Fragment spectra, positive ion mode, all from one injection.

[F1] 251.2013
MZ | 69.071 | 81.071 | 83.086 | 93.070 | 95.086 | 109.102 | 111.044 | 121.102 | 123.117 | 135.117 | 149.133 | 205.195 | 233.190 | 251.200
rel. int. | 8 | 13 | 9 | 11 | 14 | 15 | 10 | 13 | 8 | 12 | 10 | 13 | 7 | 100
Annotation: The ion is C16H27O2+. Confidence 1.00. Retention time: 64.1 min.
Assigned peaks: 251.200 precursor; 233.190 C16H25O+ (H2O lost); 205.195 C15H25+ (CH2O2 lost); 149.133 C11H17+ (C5H10O2 lost); 135.117 C10H15+ (C6H12O2 lost); 123.117 C9H15+ (C7H12O2 lost); 121.102 C9H13+ (C7H14O2 lost); 111.044 C6H7O2+ (C10H20 lost); 109.102 C8H13+ (C8H14O2 lost); 95.086 C7H11+ (C9H16O2 lost); 93.070 C7H9+ (C9H18O2 lost); 83.086 C6H11+ (C10H16O2 lost); 81.071 C6H9+ (C10H18O2 lost); 69.071 C5H9+ (C11H18O2 lost)

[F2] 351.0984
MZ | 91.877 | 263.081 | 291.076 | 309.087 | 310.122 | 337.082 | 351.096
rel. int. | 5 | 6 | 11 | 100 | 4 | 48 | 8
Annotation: C19H15N2O5+; most likely C19H14N2O5 as [M+H]+. No structure assigned. Confidence 0.99. Retention time: 64.1 min.
Assigned peaks: 351.096 precursor; 337.082 C18H13N2O5+ (CH2 lost); 309.087 C17H13N2O4+ (C2H2O lost); 291.076 C17H11N2O3+ (C2H4O2 lost); 263.081 C16H11N2O2+ (C3H4O3 lost)
Structure candidates for C19H14N2O5 [M+H]+, most likely first: COC(=O)c1cc2c([nH]c3ccccc32)c(-c2ccc(C(=O)OC)o2)n1 (in silico), p=16%; something else, p=84%

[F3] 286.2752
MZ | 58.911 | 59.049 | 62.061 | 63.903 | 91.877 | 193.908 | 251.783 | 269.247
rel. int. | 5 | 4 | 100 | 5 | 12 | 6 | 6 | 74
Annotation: N-acylethanolamine; NAE 15:0; C17H35NO2; [M+H]+. Retention time: 64.2 min.
Assigned peaks: 269.247 C17H33O2+ (NH3 lost); 62.061 C2H8NO+; 59.049 C3H7O+

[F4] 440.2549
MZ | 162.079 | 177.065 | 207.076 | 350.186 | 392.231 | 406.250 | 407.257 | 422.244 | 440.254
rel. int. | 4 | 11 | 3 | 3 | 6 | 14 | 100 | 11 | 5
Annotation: Ion C25H34N3O4+; neutral C25H33N3O4, RDBE 11; structure open. Retention time: 65.1 min.
Assigned peaks: 440.254 precursor; 422.244 C25H32N3O3+ (H2O lost); 177.065 C9H9N2O2+

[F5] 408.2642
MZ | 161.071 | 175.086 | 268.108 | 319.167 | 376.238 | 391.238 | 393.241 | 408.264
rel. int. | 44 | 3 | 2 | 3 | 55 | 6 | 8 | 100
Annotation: Formula only (level 4): C25H33N3O2, [M+H]+. Retention time: 65.3 min.
Assigned peaks: 408.264 precursor; 393.241 C24H31N3O2+•; 391.238 C25H31N2O2+ (NH3 lost); 376.238 C24H30N3O+ (CH4O lost); 175.086 C10H11N2O+; 161.071 C9H9N2O+

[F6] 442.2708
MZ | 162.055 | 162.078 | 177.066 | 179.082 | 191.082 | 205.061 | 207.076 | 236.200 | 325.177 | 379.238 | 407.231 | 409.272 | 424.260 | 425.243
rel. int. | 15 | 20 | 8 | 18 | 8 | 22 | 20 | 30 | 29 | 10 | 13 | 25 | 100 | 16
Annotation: The ion is C25H36N3O4+. Confidence 0.98. Retention time: 65.3 min.
Assigned peaks: 425.243 C25H33N2O4+ (NH3 lost); 424.260 C25H34N3O3+ (H2O lost); 379.238 C24H31N2O2+ (CH5NO2 lost); 325.177 C19H23N3O2+•; 236.200 C15H26NO+; 207.076 C10H11N2O3+; 205.061 C10H9N2O3+; 191.082 C10H11N2O2+; 179.082 C9H11N2O2+; 177.066 C9H9N2O2+; 162.078 C9H10N2O+•; 162.055 C9H8NO2+

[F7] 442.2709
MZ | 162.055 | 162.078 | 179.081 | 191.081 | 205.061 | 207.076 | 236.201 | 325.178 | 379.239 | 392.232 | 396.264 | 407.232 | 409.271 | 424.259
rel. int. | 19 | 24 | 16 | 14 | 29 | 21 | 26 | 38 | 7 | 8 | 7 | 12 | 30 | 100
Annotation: The ion is C25H36N3O4+. Confidence 0.98. Retention time: 66.1 min.
Assigned peaks: 424.259 C25H34N3O3+ (H2O lost); 407.232 C25H31N2O3+ (H2O + NH3 lost); 396.264 C24H34N3O2+ (CH2O2 lost); 392.232 C24H30N3O2+ (CH6O2 lost); 379.239 C24H31N2O2+ (CH5NO2 lost); 325.178 C19H23N3O2+•; 236.201 C15H26NO+; 207.076 C10H11N2O3+; 205.061 C10H9N2O3+; 179.081 C9H11N2O2+; 162.078 C9H10N2O+•; 162.055 C9H8NO2+

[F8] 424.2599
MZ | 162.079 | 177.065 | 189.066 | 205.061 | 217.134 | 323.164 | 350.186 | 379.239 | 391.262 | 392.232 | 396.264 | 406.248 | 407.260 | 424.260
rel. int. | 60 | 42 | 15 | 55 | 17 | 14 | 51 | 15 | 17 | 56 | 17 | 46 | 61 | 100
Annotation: The ion is C25H34N3O3+. Another ion of the same compound would help confirm this. Confidence 0.94. Retention time: 66.5 min.
Assigned peaks: 424.260 precursor; 407.260 C25H33N3O2+•; 406.248 C25H32N3O2+ (H2O lost); 396.264 C24H34N3O2+ (CO lost); 392.232 C24H30N3O2+ (CH4O lost); 379.239 C24H31N2O2+ (CH3NO lost); 350.186 C21H24N3O2+ (C4H10O lost); 323.164 C21H23O3+ (C4H11N3 lost); 217.134 C13H17N2O+; 205.061 C10H9N2O3+; 189.066 C10H9N2O2+; 177.065 C9H9N2O2+; 162.079 C9H10N2O+•

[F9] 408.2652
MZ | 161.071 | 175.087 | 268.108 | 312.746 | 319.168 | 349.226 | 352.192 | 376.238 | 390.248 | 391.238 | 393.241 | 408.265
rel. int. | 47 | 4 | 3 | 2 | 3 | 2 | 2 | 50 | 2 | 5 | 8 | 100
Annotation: Ion C25H34N3O2+; neutral C25H33N3O2, RDBE 11; structure open. Retention time: 68.5 min.
Assigned peaks: 408.265 precursor; 393.241 C24H31N3O2+•; 391.238 C25H31N2O2+ (NH3 lost); 376.238 C24H30N3O+ (CH4O lost); 268.108 C15H14N3O2+ (C10H20 lost); 175.087 C10H11N2O+; 161.071 C9H9N2O+

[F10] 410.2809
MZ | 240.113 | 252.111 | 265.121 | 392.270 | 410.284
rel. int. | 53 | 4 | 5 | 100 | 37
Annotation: C25H36N3O2+; most likely C25H35N3O2 as [M+H]+. No structure assigned. Confidence 0.94. Retention time: 68.9 min.
Assigned peaks: 410.284 precursor; 392.270 C25H34N3O+ (H2O lost); 240.113 C14H14N3O+ (C11H22O lost)

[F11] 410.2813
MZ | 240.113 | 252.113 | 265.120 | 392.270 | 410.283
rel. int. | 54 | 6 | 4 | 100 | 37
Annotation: C25H36N3O2+; most likely C25H35N3O2 as [M+H]+. No structure assigned. Confidence 0.94. Retention time: 69.5 min.
Assigned peaks: 410.283 precursor; 392.270 C25H34N3O+ (H2O lost); 252.113 C15H14N3O+ (C10H22O lost); 240.113 C14H14N3O+ (C11H22O lost)

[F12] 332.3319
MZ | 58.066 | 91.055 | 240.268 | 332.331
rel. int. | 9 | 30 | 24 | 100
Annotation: [M]+ of C23H42N: Benzyl-dimethyl-tetradecylammonium, CCCCCCCCCCCCCC[N+](C)(C)Cc1ccccc1, or an isomer much like it. Likely class: Benzene and substituted derivatives. Confidence 0.97. Retention time: 70.3 min.
Assigned peaks: 332.331 precursor; 240.268 C16H34N+ (C7H8 lost); 91.055 C7H7+; 58.066 C3H8N+
Structure candidates for C23H42N [M]+, most likely first: Benzyl-dimethyl-tetradecylammonium, CCCCCCCCCCCCCC[N+](C)(C)Cc1ccccc1, p=97%; something else, p=3%

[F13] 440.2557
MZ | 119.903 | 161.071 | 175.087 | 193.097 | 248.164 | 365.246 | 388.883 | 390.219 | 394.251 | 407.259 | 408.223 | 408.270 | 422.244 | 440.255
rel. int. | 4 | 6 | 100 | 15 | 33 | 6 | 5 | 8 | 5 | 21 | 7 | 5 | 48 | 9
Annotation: Level 4: C25H33N3O4 | [M+H]+. Retention time: 70.9 min.
Assigned peaks: 440.255 precursor; 422.244 C25H32N3O3+ (H2O lost); 394.251 C24H32N3O2+ (CH2O2 lost); 390.219 C24H28N3O2+ (CH6O2 lost); 248.164 C15H22NO2+ (C10H12N2O2 lost); 193.097 C10H13N2O2+; 175.087 C10H11N2O+; 161.071 C9H9N2O+

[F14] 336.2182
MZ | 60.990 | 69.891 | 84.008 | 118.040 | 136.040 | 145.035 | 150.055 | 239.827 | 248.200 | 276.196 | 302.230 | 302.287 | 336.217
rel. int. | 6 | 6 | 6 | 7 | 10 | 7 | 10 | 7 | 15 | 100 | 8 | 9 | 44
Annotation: The ion is C19H30NO4+. Confidence 0.97. Retention time: 72.2 min.
Assigned peaks: 336.217 precursor; 276.196 C17H26NO2+ (C2H4O2 lost); 248.200 C16H26NO+ (C3H4O3 lost); 150.055 C8H8NO2+ (C11H22O2 lost); 136.040 C7H6NO2+; 84.008 C3H2NO2+

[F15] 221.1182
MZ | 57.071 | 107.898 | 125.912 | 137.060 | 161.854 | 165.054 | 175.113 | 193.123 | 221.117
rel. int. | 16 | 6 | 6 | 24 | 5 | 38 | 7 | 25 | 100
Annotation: C13H17O3+; most likely C13H16O3 as [M+H]+. No structure assigned. Confidence 0.91. Retention time: 72.5 min.
Assigned peaks: 221.117 precursor; 193.123 C12H17O2+ (CO lost); 175.113 C12H15O+ (CH2O2 lost); 165.054 C9H9O3+ (C4H8 lost); 137.060 C8H9O2+ (C5H8O lost)
Structure candidates for C13H16O3 [M+H]+, most likely first: 8-methoxy-2,2-dimethyl-3,4-dihydrochromene-6-carbaldehyde, COc1cc(C=O)cc2c1OC(C)(C)CC2, p=20%; 7-methoxy-2,2-dimethyl-3,4-dihydrochromene-6-carbaldehyde, COc1cc2c(cc1C=O)CCC(C)(C)O2, p=4%; 2-hydroxy-4-methoxy-5-(2-methylbut-3-en-2-yl)benzaldehyde, C=CC(C)(C)c1cc(C=O)c(O)cc1OC, p=3%; something else, p=73%

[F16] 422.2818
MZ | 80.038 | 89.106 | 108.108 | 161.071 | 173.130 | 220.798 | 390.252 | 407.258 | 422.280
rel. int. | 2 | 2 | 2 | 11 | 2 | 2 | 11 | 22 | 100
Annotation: The ion is C26H36N3O2+. Confidence 0.96. Retention time: 72.6 min.
Assigned peaks: 422.280 precursor; 407.258 C25H33N3O2+•; 161.071 C9H9N2O+
Structure candidates for C26H35N3O2 [M+H]+, most likely first: COc1cc(-c2ccc[nH]2)[nH]c1C=C1C=CC(CCCCCCCCCCC(C)=O)=N1 (in silico), p=11%; something else, p=89%

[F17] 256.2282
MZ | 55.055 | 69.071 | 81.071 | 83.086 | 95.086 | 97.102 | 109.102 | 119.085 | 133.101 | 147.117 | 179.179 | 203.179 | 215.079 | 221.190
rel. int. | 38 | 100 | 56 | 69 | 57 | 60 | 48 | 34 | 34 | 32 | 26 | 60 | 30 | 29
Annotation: The ion is C15H30NO2+. Confidence 1.00. Retention time: 72.9 min.
Assigned peaks: 221.190 C15H25O+ (H2O + NH3 lost); 203.179 C15H23+ (2 H2O + NH3 lost); 133.101 C10H13+ (C5H17NO2 lost); 119.085 C9H11+ (C6H19NO2 lost); 109.102 C8H13+ (C7H17NO2 lost); 97.102 C7H13+ (C8H17NO2 lost); 95.086 C7H11+ (C8H19NO2 lost); 83.086 C6H11+ (C9H19NO2 lost); 81.071 C6H9+ (C9H21NO2 lost); 69.071 C5H9+ (C10H21NO2 lost); 55.055 C4H7+

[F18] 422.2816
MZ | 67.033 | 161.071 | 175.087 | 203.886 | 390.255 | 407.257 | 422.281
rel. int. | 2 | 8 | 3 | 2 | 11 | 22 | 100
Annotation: The ion is C26H36N3O2+. Confidence 0.96. Retention time: 73.3 min.
Assigned peaks: 422.281 precursor; 407.257 C25H33N3O2+•; 390.255 C25H32N3O+ (CH4O lost); 175.087 C10H11N2O+; 161.071 C9H9N2O+
Structure candidates for C26H35N3O2 [M+H]+, most likely first: COc1cc(-c2ccc[nH]2)[nH]c1C=C1C=CC(CCCCCCCCCCC(C)=O)=N1 (in silico), p=11%; something else, p=89%

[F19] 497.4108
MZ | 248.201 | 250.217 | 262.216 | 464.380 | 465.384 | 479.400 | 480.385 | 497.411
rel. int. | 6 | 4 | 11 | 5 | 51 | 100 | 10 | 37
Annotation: Best ion formula, uncertain: C32H53N2O2+. Confidence 0.73. Retention time: 73.5 min.
Assigned peaks: 497.411 precursor; 480.385 C32H50NO2+ (NH3 lost); 479.400 C32H51N2O+ (H2O lost); 465.384 C31H49N2O+ (CH4O lost); 262.216 C17H28NO+; 248.201 C16H26NO+

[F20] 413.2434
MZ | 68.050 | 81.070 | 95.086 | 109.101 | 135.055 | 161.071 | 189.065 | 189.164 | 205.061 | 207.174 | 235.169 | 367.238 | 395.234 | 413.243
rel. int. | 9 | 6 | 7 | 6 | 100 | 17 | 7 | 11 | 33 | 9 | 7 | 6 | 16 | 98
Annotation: Ion C24H33N2O4+; neutral C24H32N2O4, RDBE 10; structure open. Retention time: 73.8 min.
Assigned peaks: 413.243 precursor; 395.234 C24H31N2O3+ (H2O lost); 367.238 C23H31N2O2+ (CH2O2 lost); 235.169 C15H23O2+ (C9H10N2O2 lost); 207.174 C14H23O+; 205.061 C10H9N2O3+; 189.164 C14H21+; 189.065 C10H9N2O2+; 161.071 C9H9N2O+; 135.055 C7H7N2O+; 109.101 C8H13+; 95.086 C7H11+; 81.070 C6H9+; 68.050 C4H6N+

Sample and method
Organism or sample type: Streptomyces coelicolor
MS platform: Diones UltiMate 3000
Preparation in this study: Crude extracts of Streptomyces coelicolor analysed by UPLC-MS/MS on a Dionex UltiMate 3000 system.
Study: Streptomyces data August 2019
Keywords: Streptomyces
Accession: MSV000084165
